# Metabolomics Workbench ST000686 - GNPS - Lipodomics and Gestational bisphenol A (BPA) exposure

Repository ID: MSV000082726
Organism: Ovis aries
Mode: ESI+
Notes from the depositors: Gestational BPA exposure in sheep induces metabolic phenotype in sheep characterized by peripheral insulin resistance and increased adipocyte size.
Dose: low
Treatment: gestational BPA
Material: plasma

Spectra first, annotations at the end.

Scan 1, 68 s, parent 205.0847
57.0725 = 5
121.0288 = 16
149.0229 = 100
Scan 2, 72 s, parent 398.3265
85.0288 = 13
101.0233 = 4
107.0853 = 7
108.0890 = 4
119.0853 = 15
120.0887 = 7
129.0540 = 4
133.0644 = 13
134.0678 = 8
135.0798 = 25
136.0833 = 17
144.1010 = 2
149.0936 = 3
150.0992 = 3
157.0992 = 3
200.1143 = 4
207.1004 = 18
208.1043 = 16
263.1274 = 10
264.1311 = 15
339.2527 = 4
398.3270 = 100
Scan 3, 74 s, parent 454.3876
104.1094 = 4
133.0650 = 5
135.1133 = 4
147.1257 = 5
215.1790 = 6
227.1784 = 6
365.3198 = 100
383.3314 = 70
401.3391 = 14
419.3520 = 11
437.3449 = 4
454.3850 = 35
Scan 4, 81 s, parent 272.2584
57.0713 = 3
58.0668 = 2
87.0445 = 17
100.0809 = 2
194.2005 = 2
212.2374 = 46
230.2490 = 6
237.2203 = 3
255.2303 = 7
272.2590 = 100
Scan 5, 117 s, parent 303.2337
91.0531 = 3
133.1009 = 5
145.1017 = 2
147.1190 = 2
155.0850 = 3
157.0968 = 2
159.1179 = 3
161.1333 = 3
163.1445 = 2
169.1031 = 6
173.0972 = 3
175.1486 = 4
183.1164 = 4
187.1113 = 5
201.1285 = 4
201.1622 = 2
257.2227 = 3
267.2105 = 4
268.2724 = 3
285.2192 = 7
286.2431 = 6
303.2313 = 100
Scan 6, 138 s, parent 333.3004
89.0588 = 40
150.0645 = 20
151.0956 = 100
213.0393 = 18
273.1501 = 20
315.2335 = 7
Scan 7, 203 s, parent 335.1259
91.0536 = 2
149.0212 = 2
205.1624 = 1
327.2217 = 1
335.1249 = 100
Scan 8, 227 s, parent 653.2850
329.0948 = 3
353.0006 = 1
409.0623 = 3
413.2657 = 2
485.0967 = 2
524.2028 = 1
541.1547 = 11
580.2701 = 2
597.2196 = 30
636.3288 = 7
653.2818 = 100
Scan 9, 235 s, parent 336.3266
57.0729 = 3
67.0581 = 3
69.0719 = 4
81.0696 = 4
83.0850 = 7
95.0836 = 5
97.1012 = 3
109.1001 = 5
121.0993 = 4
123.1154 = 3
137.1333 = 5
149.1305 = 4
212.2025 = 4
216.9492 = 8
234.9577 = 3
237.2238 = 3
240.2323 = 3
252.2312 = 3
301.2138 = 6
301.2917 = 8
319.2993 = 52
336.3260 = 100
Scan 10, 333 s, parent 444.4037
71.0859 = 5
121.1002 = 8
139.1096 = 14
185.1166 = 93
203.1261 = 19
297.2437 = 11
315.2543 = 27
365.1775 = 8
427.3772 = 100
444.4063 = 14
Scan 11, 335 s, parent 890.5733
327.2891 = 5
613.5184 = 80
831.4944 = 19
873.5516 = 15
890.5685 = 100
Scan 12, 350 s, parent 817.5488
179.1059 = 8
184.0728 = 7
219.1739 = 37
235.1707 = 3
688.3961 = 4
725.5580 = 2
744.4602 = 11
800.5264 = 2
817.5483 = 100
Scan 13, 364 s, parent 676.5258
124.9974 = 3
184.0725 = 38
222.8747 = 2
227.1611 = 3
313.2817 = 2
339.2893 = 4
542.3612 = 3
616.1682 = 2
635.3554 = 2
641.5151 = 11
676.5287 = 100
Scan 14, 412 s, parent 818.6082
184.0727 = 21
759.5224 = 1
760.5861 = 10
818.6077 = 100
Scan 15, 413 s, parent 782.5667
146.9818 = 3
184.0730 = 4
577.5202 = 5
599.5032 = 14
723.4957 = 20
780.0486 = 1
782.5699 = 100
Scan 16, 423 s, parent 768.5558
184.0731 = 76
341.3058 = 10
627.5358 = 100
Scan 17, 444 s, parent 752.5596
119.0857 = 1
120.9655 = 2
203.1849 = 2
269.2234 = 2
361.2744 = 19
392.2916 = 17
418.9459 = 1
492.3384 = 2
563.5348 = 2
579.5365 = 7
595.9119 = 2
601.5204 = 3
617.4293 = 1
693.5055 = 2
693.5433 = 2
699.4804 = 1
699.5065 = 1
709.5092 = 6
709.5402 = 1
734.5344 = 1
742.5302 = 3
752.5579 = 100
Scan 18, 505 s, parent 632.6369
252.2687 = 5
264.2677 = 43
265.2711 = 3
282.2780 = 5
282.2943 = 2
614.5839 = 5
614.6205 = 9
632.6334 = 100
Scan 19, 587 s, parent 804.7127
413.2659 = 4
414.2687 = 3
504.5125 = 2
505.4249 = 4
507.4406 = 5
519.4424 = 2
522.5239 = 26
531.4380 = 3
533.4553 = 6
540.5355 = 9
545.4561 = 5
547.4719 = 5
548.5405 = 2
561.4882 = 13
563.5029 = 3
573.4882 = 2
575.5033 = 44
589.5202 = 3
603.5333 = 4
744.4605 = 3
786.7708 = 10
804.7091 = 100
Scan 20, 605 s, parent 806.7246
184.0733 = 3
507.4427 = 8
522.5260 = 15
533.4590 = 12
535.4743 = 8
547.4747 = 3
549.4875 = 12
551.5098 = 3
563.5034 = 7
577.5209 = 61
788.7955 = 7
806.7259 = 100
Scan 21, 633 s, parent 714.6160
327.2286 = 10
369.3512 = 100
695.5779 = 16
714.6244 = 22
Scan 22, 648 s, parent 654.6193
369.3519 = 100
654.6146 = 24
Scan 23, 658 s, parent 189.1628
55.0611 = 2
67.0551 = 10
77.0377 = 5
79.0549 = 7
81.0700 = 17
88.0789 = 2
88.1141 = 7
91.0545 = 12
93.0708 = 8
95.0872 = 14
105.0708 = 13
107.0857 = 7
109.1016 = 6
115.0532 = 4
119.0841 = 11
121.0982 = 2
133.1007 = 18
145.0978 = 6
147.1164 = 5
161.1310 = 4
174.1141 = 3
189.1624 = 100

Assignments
1 (205.0847): Composition C12H13O3+; not identified further.
Annotated peaks: 121.0288 = C7H5O2+; 149.0229 = C8H5O3+
2 (398.3265): acylcarnitine; CAR 16:1; C23H43NO4; [M+H]+.
Annotated peaks: 85.0288 = C4H5O2+; 101.0233 = C4H5O3+; 107.0853 = C8H11+; 119.0853 = C9H11+; 129.0540 = C6H9O3+; 133.0644 = C9H9O+; 135.0798 = C9H11O+; 144.1010 = C7H14NO2+; 207.1004 = C12H15O3+; 339.2527 = C20H35O4+; 398.3270 = C23H44NO4+ precursor
3 (454.3876): C27H52NO4+; most likely C27H48O4 as [M+NH4]+. No structure assigned. Likely class: Steroids and steroid derivatives.
Annotated peaks: 133.0650 = C9H9O+; 215.1790 = C16H23+; 227.1784 = C17H23+; 365.3198 = C27H41+; 383.3314 = C27H43O+; 401.3391 = C27H45O2+; 419.3520 = C27H47O3+; 454.3850 = C27H52NO4+ precursor
Structure candidates for C27H48O4 [M+NH4]+, most likely first: 0.11 5beta-cholestane-3alpha,7alpha,12alpha,26-tetrol, CC(CO)CCCC(C)C1CCC2C3C(O)CC4CC(O)CCC4(C)C3CC(O)C12C; 0.09 Cholestane-3,7,12,25-tetrol, CC(CCCC(C)(C)O)C1CCC2C3C(O)CC4CC(O)CCC4(C)C3CC(O)C12C; 0.07 5beta-Cholestane-3alpha,7alpha,12alpha,23-tetrol, CC(C)CC(O)CC(C)C1CCC2C3C(O)CC4CC(O)CCC4(C)C3CC(O)C12C; 0.04 5beta-cholestane-3alpha,7alpha,12alpha,24-tetrol, CC(C)C(O)CCC(C)C1CCC2C3C(O)CC4CC(O)CCC4(C)C3CC(O)C12C; 0.69 none of these
4 (272.2584): C16H34NO2+; most likely C16H33NO2 as [M+H]+. No structure assigned.
Annotated peaks: 87.0445 = C4H7O2+; 212.2374 = C14H30N+; 230.2490 = C14H32NO+; 237.2203 = C16H29O+; 255.2303 = C16H31O2+; 272.2590 = C16H34NO2+ precursor
Structure candidates for C16H33NO2 [M+H]+, most likely first: 0.13 CCCCCCCCCCCCNCCOC(C)=O (in silico); 0.87 none of these
5 (303.2337): Composition C20H31O2+; not identified further.
Annotated peaks: 91.0531 = C7H7+; 133.1009 = C10H13+; 145.1017 = C11H13+; 155.0850 = C12H11+; 161.1333 = C12H17+; 175.1486 = C13H19+; 187.1113 = C13H15O+; 201.1285 = C14H17O+; 201.1622 = C15H21+; 267.2105 = C20H27+; 285.2192 = C20H29O+; 303.2313 = C20H31O2+ precursor
6 (333.3004): C19H41O4+; most likely C19H40O4 as [M+H]+. No structure assigned.
Annotated peaks: 151.0956 = C6H15O4+
Structure candidates for C19H40O4 [M+H]+, most likely first: 0.46 2-[2-(2-tridecoxyethoxy)ethoxy]ethanol, CCCCCCCCCCCCCOCCOCCOCCO; 0.04 2-[2-[2-(11-methyldodecoxy)ethoxy]ethoxy]ethanol, CC(C)CCCCCCCCCCOCCOCCOCCO; 0.50 none of these
7 (335.1259): [M+Na]+ of C19H20O4: Benzyl butyl phthalate, CCCCOC(=O)c1ccccc1C(=O)OCc1ccccc1, or an isomer much like it.
Annotated peaks: 91.0536 = C7H7+; 149.0212 = C6H6NaO3+; 335.1249 = C19H20NaO4+ precursor
Structure candidates for C19H20O4 [M+Na]+, most likely first: 0.93 Benzyl butyl phthalate, CCCCOC(=O)c1ccccc1C(=O)OCc1ccccc1; 0.07 none of these
8 (653.2850): Level 4: C36H39F3N2O6 | [M+H]+.
Annotated peaks: 485.0967 = C24H16F3N2O6+; 541.1547 = C28H24F3N2O6+; 580.2701 = C34H37F3NO4+; 597.2196 = C32H32F3N2O6+; 653.2818 = C36H40F3N2O6+ precursor
9 (336.3266): Composition C22H42NO+; not identified further.
Annotated peaks: 81.0696 = C6H9+; 83.0850 = C6H11+; 97.1012 = C7H13+; 109.1001 = C8H13+; 123.1154 = C9H15+; 137.1333 = C10H17+; 240.2323 = C15H30NO+; 252.2312 = C16H30NO+; 319.2993 = C22H39O+; 336.3260 = C22H42NO+ precursor
10 (444.4037): C26H54NO4+; most likely C26H50O4 as [M+NH4]+. No structure assigned. Likely class: Fatty Acyls.
Annotated peaks: 71.0859 = C5H11+; 121.1002 = C9H13+; 185.1166 = C10H17O3+; 203.1261 = C10H19O4+; 315.2543 = C18H35O4+; 427.3772 = C26H51O4+; 444.4063 = C26H54NO4+ precursor
Structure candidates for C26H50O4 [M+NH4]+, most likely first: 0.30 Dioctyl sebacate, CCCCCCCCOC(=O)CCCCCCCCC(=O)OCCCCCCCC; 0.09 bis (2ethylhexyl) sebacate, CCCCC(CC)COC(=O)CCCCCCCCC(=O)OCC(CC)CCCC; 0.07 bis(6-methylheptyl) decanedioate, CC(C)CCCCCOC(=O)CCCCCCCCC(=O)OCCCCCC(C)C; 0.54 none of these
11 (890.5733): PI 37:4, C46H81O13P, [M+NH4]+; phosphatidylinositol by its class-specific fragments. Sum composition; the individual chains are not resolved.
Annotated peaks: 327.2891 = C20H39O3+; 613.5184 = C40H69O4+; 831.4944 = C43H76O13P+; 873.5516 = C46H82O13P+; 890.5685 = C46H85NO13P+ precursor
12 (817.5488): Composition C48H73N4O7+; not identified further. Likely class: Benzene and substituted derivatives.
Annotated peaks: 179.1059 = C11H15O2+; 219.1739 = C15H23O+; 235.1707 = C15H23O2+; 688.3961 = C40H54N3O7+; 744.4602 = C44H62N3O7+; 817.5483 = C48H73N4O7+ precursor
Structure candidates for C48H69N3O7 [M+NH4]+, most likely first: 0.08 CC(C)(C)c1cc(Cn2c(=O)n(Cc3cc(C(C)(C)C)c(O)c(C(C)(C)C)c3)c(=O)n(Cc3cc(C(C)(C)C)c(O)c(C(C)(C)CO)c3)c2=O)cc(C(C)(C)C)c1O (in silico); 0.06 CC(C)(C)c1cc(Cn2c(=O)n(Cc3cc(C(C)(C)C)c(O)c(C(C)(C)C)c3)c(=O)n(Cc3cc(C(C)(C)C)c(O)c(C(C)(C)C)c3O)c2=O)cc(C(C)(C)C)c1O (in silico); 0.86 none of these
13 (676.5258): ether phosphatidylcholine; PC O-29:1; C37H74NO7P; [M+H]+. Sum composition; the individual chains are not resolved.
Annotated peaks: 184.0725 = C5H15NO4P+; 339.2893 = C21H39O3+; 676.5287 = C37H75NO7P+ precursor
14 (818.6082): [M+H]+ of PC O-40:7, C48H84NO7P (rule-based lipid annotation).
Annotated peaks: 184.0727 = C5H15NO4P+; 818.6077 = C48H85NO7P+ precursor
15 (782.5667): Lipid PC 34:1 (C42H82NO8P, [M+Na]+); chains and positions are not fixed.
Annotated peaks: 146.9818 = C2H5NaO4P+; 723.4957 = C39H73NaO8P+; 782.5699 = C42H82NNaO8P+ precursor
16 (768.5558): Composition C43H79NO8P+; not identified further. Likely class: Glycerophospholipids.
Annotated peaks: 184.0731 = C5H15NO4P+; 341.3058 = C21H41O3+; 627.5358 = C41H71O4+
17 (752.5596): Composition C43H79NO7P+; not identified further. Likely class: Glycerophospholipids.
Annotated peaks: 119.0857 = C9H11+; 361.2744 = C23H37O3+; 601.5204 = C39H69O4+; 693.5433 = C41H76NO5P+•; 699.5065 = C43H72O5P+; 752.5579 = C43H79NO7P+ precursor
18 (632.6369): Composition C42H82NO2+; not identified further.
Annotated peaks: 252.2687 = C17H34N+; 264.2677 = C18H34N+; 282.2780 = C18H36NO+; 614.6205 = C42H80NO+; 632.6334 = C42H82NO2+ precursor
19 (804.7127): Composition C50H94NO6+; not identified further. Likely class: Glycerolipids.
Annotated peaks: 413.2659 = C26H37O4+; 504.5125 = C34H66NO+; 505.4249 = C32H57O4+; 507.4406 = C32H59O4+; 519.4424 = C33H59O4+; 522.5239 = C34H68NO2+; 531.4380 = C34H59O4+; 533.4553 = C34H61O4+; 540.5355 = C34H70NO3+; 545.4561 = C35H61O4+; 547.4719 = C35H63O4+; 548.5405 = C36H70NO2+; 561.4882 = C36H65O4+; 563.5029 = C36H67O4+; 573.4882 = C37H65O4+; 575.5033 = C37H67O4+; 589.5202 = C38H69O4+; 603.5333 = C39H71O4+; 804.7091 = C50H94NO6+ precursor
20 (806.7246): Composition C50H96NO6+; not identified further. Likely class: Glycerolipids.
Annotated peaks: 507.4427 = C32H59O4+; 522.5260 = C34H68NO2+; 533.4590 = C34H61O4+; 535.4743 = C34H63O4+; 547.4747 = C35H63O4+; 549.4875 = C35H65O4+; 563.5034 = C36H67O4+; 577.5209 = C37H69O4+; 806.7259 = C50H96NO6+ precursor
21 (714.6160): CE 22:6, C49H76O2, [M+NH4]+; cholesteryl ester by its class-specific fragments.
Annotated peaks: 369.3512 = C27H45+; 714.6244 = C49H80NO2+ precursor
22 (654.6193): [M+NH4]+ of CE 17:1, C44H76O2 (rule-based lipid annotation).
Annotated peaks: 369.3519 = C27H45+; 654.6146 = C44H80NO2+ precursor
23 (189.1628): Composition C14H21+; not identified further.
Annotated peaks: 67.0551 = C5H7+; 77.0377 = C6H5+; 79.0549 = C6H7+; 81.0700 = C6H9+; 91.0545 = C7H7+; 93.0708 = C7H9+; 105.0708 = C8H9+; 107.0857 = C8H11+; 109.1016 = C8H13+; 119.0841 = C9H11+; 133.1007 = C10H13+; 147.1164 = C11H15+; 189.1624 = C14H21+ precursor
